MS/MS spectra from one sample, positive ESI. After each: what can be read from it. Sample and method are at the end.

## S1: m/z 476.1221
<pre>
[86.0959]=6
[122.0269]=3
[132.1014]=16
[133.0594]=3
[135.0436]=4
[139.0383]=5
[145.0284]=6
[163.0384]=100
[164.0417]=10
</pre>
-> The ion is C19H26NO11S+. Class: Carboxylic acids and derivatives. Elutes at 24 s.

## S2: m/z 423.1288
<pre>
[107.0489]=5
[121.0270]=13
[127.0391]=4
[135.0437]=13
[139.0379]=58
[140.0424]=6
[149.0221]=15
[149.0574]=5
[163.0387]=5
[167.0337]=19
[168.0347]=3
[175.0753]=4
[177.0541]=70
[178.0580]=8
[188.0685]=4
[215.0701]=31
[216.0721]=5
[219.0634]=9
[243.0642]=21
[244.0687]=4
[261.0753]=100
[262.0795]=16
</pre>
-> C20H23O10+; most likely C20H22O10 as [M+H]+. No structure assigned. Class: Stilbenes. Elutes at 113 s.
Candidates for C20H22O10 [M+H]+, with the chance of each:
  O=C(Cc1ccc(O)cc1)c1c(O)cc(OC2OC(CO)C(O)C(O)C2O)cc1O (in silico) (0.08)
  O=C(Cc1ccc(O)cc1)c1c(O)cc(O)cc1OC1OC(CO)C(O)C(O)C1O (in silico) (0.05)
  something else (0.87)

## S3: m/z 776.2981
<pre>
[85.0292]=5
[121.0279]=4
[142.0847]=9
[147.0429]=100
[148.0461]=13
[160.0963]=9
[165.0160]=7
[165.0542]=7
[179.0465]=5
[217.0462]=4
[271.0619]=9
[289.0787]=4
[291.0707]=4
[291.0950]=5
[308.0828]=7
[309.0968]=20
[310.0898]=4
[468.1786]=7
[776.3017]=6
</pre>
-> The ion is C34H50NO19+. Elutes at 144 s.

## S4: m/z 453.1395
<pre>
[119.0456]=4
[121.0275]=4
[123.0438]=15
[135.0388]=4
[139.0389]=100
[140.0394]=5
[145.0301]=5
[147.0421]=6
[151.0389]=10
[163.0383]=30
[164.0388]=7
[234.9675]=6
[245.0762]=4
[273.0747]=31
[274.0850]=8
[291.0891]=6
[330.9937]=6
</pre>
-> C21H25O11+; most likely C21H24O11 as [M+H]+. No structure assigned. Class: Flavonoids. Elutes at 134 s.

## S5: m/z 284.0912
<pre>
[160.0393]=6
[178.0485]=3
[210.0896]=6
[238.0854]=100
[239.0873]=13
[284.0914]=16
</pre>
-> Assigned ions: 238.0854 C15H12NO2+, 210.0896 C14H12NO+, 160.0393 C9H6NO2+. C16H14NO4+; most likely C16H13NO4 as [M+H]+. No structure assigned. Elutes at 136 s.

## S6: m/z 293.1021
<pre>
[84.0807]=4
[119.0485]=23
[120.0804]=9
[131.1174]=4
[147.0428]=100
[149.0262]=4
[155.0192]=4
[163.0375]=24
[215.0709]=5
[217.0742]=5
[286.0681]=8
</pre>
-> Assigned ions: 215.0709 C13H11O3+, 163.0375 C9H7O3+, 147.0428 C9H7O2+, 119.0485 C8H7O+. The ion is C15H17O6+. Class: Cinnamic acids and derivatives. Elutes at 167 s.

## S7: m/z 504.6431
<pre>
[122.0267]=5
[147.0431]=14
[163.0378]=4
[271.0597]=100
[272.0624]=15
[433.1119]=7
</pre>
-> No annotation. Elutes at 160 s.

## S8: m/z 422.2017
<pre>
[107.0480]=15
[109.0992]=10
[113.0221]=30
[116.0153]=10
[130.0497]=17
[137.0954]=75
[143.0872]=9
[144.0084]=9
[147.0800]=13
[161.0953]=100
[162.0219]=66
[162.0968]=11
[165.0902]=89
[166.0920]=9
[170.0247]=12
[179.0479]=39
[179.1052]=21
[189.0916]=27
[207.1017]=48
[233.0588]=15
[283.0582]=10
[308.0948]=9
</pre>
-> C18H32NO10+; most likely C18H28O10 as [M+NH4]+. No structure assigned. Elutes at 191 s.
Candidates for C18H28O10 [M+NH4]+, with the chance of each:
  CC(=CC=CCC(C)C(O)CC(=O)O)C(=O)OC1OC(CO)C(O)C(O)C1O (0.09)
  CC(=CC=CCC(C)C(CC(=O)O)OC1OC(CO)C(O)C(O)C1O)C(=O)O (0.06)
  something else (0.85)

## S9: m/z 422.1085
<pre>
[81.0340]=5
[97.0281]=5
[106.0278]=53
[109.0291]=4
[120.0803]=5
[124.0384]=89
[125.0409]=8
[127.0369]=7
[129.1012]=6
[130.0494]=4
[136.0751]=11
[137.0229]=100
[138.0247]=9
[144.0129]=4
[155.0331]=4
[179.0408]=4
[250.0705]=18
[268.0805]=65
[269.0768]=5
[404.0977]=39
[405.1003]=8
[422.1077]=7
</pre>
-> Fragments: 404.0977 C19H18NO9+, 268.0805 C12H14NO6+, 250.0705 C12H12NO5+, 137.0229 C7H5O3+, 124.0384 C6H6NO2+, 106.0278 C6H4NO+. C19H20NO10+; most likely C19H19NO10 as [M+H]+. No structure assigned. Elutes at 172 s.

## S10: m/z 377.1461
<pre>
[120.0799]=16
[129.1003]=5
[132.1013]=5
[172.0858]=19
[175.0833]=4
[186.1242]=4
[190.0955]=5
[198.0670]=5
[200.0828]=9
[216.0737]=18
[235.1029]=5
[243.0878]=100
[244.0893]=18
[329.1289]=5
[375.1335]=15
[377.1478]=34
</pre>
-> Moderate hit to Riboflavin, Cc1cc2nc3c(O)nc(=O)nc-3n(CC(O)C(O)C(O)CO)c2cc1C; C17H20N4O6 as [M+H]+. The formula is firmer than the structure. Class: Pteridines and derivatives. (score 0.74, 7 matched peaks). Elutes at 169 s.

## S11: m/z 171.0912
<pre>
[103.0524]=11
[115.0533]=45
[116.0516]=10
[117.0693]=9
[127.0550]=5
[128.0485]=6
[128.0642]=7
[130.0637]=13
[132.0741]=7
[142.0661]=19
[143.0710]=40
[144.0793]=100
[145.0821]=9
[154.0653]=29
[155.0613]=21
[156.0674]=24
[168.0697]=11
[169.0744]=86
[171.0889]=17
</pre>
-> Main product ions: 144.0793 C10H10N+, 115.0533 C9H7+. C11H11N2+; most likely C11H10N2 as [M+H]+. No structure assigned. Elutes at 94 s.
Candidates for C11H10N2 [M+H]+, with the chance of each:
  2,5-dihydro-1H-pyrido[4,3-b]indole, C1=Cc2[nH]c3ccccc3c2CN1 (0.06)
  3,9-dihydro-2H-pyrido[3,4-b]indole, C1=c2[nH]c3ccccc3c2=CCN1 (0.05)
  something else (0.89)

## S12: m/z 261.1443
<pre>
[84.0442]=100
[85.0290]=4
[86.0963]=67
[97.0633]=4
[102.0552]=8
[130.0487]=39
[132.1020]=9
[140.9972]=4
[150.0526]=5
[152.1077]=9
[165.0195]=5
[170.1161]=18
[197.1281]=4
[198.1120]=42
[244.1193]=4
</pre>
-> C11H20N2O5, [M+H]+: gamma-Glutamylleucine or an isomer (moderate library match). CC(C)CC(NC(=O)CCC(N)C(=O)O)C(=O)O. Class: Organic acids and derivatives > Carboxylic acids and derivatives. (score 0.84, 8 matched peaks). Elutes at 57 s.

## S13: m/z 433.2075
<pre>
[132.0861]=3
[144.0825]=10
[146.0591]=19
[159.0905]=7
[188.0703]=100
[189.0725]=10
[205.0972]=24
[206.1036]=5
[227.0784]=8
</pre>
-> C21H29N4O6+; most likely C21H28N4O6 as [M+H]+. No structure assigned. Elutes at 58 s.

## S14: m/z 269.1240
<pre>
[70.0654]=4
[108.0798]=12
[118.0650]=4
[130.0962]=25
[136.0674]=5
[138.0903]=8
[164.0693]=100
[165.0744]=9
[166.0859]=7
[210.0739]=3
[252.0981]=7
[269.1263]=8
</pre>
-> C11H17N4O4+; most likely C11H16N4O4 as [M+H]+. No structure assigned. Class: Carboxylic acids and derivatives. Elutes at 43 s.

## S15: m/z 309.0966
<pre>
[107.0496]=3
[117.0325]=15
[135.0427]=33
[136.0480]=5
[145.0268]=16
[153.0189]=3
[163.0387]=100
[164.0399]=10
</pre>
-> The ion is C15H17O7+. Class: Cinnamic acids and derivatives. Elutes at 157 s.

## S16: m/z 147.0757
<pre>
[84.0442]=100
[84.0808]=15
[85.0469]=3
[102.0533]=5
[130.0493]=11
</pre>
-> Main product ions: 130.0493 C5H8NO3+, 84.0442 C4H6NO+. Putatively Glutamine (C5H10N2O3, [M+H]+): N=C(O)CCC(N)C(=O)O. (Carboxylic acids and derivatives). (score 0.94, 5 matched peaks). Elutes at 16 s.

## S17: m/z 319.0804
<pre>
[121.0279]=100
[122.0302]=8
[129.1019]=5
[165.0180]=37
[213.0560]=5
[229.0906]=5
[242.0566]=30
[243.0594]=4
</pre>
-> Main product ions: 165.0180 C8H5O4+, 121.0279 C7H5O2+. C16H15O7+; most likely C16H14O7 as [M+H]+. No structure assigned. Elutes at 155 s.

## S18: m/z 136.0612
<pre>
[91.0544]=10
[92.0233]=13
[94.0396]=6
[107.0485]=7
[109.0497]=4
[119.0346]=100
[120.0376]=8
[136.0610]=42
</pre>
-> Fragments: 119.0346 C5H3N4+, 92.0233 C4H2N3+. The ion is C5H6N5+. Class: Imidazopyrimidines. Elutes at 19 s.

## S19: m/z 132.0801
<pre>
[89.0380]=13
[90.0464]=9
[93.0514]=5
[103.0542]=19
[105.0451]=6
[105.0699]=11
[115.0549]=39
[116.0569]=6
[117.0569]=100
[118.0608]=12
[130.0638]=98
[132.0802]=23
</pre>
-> Fragments: 115.0549 C9H7+, 105.0699 C8H9+, 103.0542 C8H7+, 89.0380 C7H5+. The ion is C9H10N+. May be an in-source fragment. Elutes at 54 s.

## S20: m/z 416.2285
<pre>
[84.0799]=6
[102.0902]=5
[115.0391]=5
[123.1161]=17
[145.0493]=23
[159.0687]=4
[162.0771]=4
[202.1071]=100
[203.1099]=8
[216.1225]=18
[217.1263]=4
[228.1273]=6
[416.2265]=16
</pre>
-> C20H34NO8+; most likely C20H33NO8 as [M+H]+. No structure assigned. Elutes at 178 s.

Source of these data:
Species: Solanum tuberosum
Acquired on: maXis
Preparation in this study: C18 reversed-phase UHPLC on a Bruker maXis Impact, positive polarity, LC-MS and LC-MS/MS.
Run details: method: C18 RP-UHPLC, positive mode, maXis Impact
Dataset: Food potato 2018
Keywords: Food, potato
